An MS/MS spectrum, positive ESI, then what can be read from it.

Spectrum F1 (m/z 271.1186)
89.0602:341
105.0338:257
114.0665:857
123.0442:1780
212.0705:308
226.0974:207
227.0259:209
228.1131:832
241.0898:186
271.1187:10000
Best formula C14H14N4O2 as [M+H]+; not identified further. Retention 1.7 min.
Peaks: 105.0338 C7H5O+; 114.0665 C4H8N3O+; 123.0442 C7H7O2+; 212.0705 C13H10NO2+ loss of CH5N3; 226.0974 C13H12N3O+ loss of CH3NO; 228.1131 C13H14N3O+ loss of HNCO; 271.1187 C14H15N4O2+ precursor

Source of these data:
Species: Homo sapiens
Instrument: Q Exactive
Preparation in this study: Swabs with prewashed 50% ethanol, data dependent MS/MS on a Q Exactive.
Material: skin or object surface swab
Extract: 50% ethanol swab
Data set: MS Group 4 Person 4.1 through 4.4
